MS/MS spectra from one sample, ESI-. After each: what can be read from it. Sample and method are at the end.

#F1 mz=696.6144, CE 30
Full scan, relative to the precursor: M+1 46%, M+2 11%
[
(254.2485, 4),
(284.2590, 2),
(323.3320, 4),
(369.3369, 3),
(394.3687, 7) "C25H48NO2-",
(410.3643, 3),
(588.5726, 5) "C39H74NO2-",
(618.5844, 3),
(636.5938, 100) "C40H78NO4- (C2H4O2 lost)",
(637.5967, 16)
]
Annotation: Composition C42H82NO6-; not identified further. Elutes at 17.8 min.

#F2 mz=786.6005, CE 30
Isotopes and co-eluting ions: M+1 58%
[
(116.9289, 3),
(116.9727, 3),
(117.0196, 2),
(140.0124, 4),
(148.9521, 6),
(196.0386, 4),
(267.2329, 21) "C17H31O2-",
(281.2484, 15) "C18H33O2-",
(295.2642, 100) "C19H35O2-",
(296.2685, 4),
(311.2956, 30) "C20H39O2-",
(325.3116, 4),
(339.3274, 8) "C22H43O2-",
(508.3420, 4),
(786.6021, 14) "C44H85NO8P- precursor"
]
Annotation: Level 3: PE 19:1_20:0 | C44H86NO8P | [M-H]-. Elutes at 17.8 min.

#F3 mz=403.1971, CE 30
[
(59.0138, 100) "C2H3O2-",
(75.9612, 26),
(97.0660, 26) "C6H9O-",
(113.0603, 30) "C6H9O2-",
(160.9748, 28),
(305.0714, 27)
]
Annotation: Composition C19H31O9-; not identified further. Elutes at 17.8 min.

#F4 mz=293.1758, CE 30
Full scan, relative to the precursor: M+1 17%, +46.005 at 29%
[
(75.0717, 23),
(110.9675, 26),
(193.1603, 100) "C13H21O-",
(221.1553, 36) "C14H21O2- (C3H4O2 lost)",
(235.8983, 26),
(249.1867, 34) "C16H25O2- (CO2 lost)",
(253.8567, 25),
(293.1758, 59) "C17H25O4- precursor"
]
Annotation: Composition C17H25O4-; not identified further. Elutes at 17.8 min.

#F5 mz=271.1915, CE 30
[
(59.0141, 70) "C2H3O2-",
(81.9256, 46),
(225.1860, 44) "C14H25O2- (CH2O2 lost)",
(271.1930, 100) "C15H27O4- precursor"
]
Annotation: Composition C15H27O4-; not identified further. Elutes at 17.9 min.

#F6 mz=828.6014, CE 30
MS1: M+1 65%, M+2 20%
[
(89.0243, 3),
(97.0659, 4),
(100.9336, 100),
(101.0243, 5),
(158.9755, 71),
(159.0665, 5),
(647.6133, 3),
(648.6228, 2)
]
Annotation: Unassigned. Elutes at 17.9 min.

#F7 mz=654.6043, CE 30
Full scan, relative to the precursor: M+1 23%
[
(83.0464, 10),
(196.1589, 11),
(218.0612, 11),
(364.3606, 17),
(594.5839, 100) "C38H76NO3- (C2H4O2 lost)"
]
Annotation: Composition C40H80NO5-; not identified further. Elutes at 17.9 min.

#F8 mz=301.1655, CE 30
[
(59.0138, 100) "C2H3O2-",
(87.0452, 23) "C4H7O2-",
(93.8629, 25),
(97.0658, 23) "C6H9O-",
(112.8887, 23),
(113.0611, 21) "C6H9O2-"
]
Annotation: Composition C15H25O6-; not identified further. Elutes at 17.9 min.

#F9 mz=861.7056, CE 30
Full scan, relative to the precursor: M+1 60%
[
(168.0432, 50) "C4H11NO4P-",
(787.6679, 100) "C45H92N2O6P- (C3H6O2 lost)",
(788.6768, 10),
(861.7054, 19) "C48H98N2O8P- precursor"
]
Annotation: [M+CH3COO]- of SM 41:0;O2, C46H95N2O6P. Elutes at 17.9 min.

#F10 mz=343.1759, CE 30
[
(59.0140, 100) "C2H3O2-",
(87.0093, 50) "C3H3O3-",
(301.7988, 36)
]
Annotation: Composition C17H27O7-; not identified further. Elutes at 17.9 min.

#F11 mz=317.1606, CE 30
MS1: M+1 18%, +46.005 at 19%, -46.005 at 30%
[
(57.0346, 27) "C3H5O-",
(59.0139, 100) "C2H3O2-",
(79.9523, 14),
(87.0089, 28) "C3H3O3-",
(99.0453, 60) "C5H7O2-",
(100.9456, 13),
(317.1607, 27) "C15H25O7- precursor"
]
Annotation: Composition C15H25O7-; not identified further. Elutes at 17.9 min.

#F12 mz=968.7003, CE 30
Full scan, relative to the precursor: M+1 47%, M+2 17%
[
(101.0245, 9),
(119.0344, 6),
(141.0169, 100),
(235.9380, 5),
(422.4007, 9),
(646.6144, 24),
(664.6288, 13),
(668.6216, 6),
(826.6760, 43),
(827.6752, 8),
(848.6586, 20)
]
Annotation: No annotation. Elutes at 17.9 min.

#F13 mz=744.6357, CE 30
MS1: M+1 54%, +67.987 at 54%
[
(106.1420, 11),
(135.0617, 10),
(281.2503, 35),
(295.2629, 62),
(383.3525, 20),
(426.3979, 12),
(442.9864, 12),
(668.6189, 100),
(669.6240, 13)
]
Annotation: Unassigned. Elutes at 17.9 min.

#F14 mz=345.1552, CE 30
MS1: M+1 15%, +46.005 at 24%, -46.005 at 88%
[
(59.0141, 100) "C2H3O2-",
(87.0090, 46) "C3H3O3-",
(114.1090, 17),
(297.0955, 19),
(345.1559, 55) "C16H25O8- precursor"
]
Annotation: Composition C16H25O8-; not identified further. Elutes at 17.9 min.

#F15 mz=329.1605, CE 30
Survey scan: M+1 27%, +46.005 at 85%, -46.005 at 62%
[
(59.0139, 83) "C2H3O2-",
(87.0088, 56) "C3H3O3-",
(88.0100, 22),
(89.0240, 30) "C3H5O3-",
(143.0715, 34) "C7H11O3-",
(329.1619, 100) "C16H25O7- precursor"
]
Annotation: Best ion formula, uncertain: C16H25O7-. Elutes at 17.9 min.

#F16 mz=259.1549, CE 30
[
(59.0138, 46) "C2H3O2-",
(73.0293, 16) "C3H5O2-",
(85.0304, 16) "C4H5O2-",
(87.0087, 100) "C3H3O3-",
(113.0608, 18) "C6H9O2-",
(248.0629, 16),
(259.1553, 38) "C13H23O5- precursor"
]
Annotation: Composition C13H23O5-; not identified further. Elutes at 17.9 min.

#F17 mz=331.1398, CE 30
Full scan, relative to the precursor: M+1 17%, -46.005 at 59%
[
(54.0725, 11),
(59.0139, 100) "C2H3O2-",
(99.0451, 11) "C5H7O2-",
(164.9042, 10),
(271.1198, 23)
]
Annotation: Composition C15H23O8-; not identified further. Elutes at 17.9 min.

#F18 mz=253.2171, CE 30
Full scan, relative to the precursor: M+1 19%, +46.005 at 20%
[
(118.0564, 11),
(136.0679, 11),
(209.1543, 61) "C13H21O2- (C3H8 lost)",
(253.2173, 100) "C16H29O2- precursor"
]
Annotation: Composition C16H29O2-; not identified further. Possibly formed in the source. Elutes at 17.9 min.

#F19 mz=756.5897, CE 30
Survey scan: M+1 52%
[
(87.0086, 8) "C3H3O3-",
(121.0300, 4),
(281.2491, 6) "C18H33O2-",
(295.2643, 100) "C19H35O2-",
(296.2680, 8),
(309.2807, 12) "C20H37O2-",
(460.3169, 3),
(478.3320, 9),
(756.5925, 15) "C43H83NO7P- precursor"
]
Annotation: C43H83NO7P-; most likely C43H84NO7P as [M-H]-. No structure assigned. Elutes at 17.9 min.

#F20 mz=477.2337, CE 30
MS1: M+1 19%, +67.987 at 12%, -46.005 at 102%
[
(57.0344, 30) "C3H5O-",
(59.0139, 100) "C2H3O2-",
(72.9507, 28),
(87.0448, 21) "C4H7O2-",
(99.0453, 24) "C5H7O2-"
]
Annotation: Best ion formula, uncertain: C22H37O11-. Elutes at 17.9 min.

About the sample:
Acquired on: Thermo Orbitrap ID-X Tribrid
Run type: pooled QC
Method: negative mode lipidomics, C18
Sample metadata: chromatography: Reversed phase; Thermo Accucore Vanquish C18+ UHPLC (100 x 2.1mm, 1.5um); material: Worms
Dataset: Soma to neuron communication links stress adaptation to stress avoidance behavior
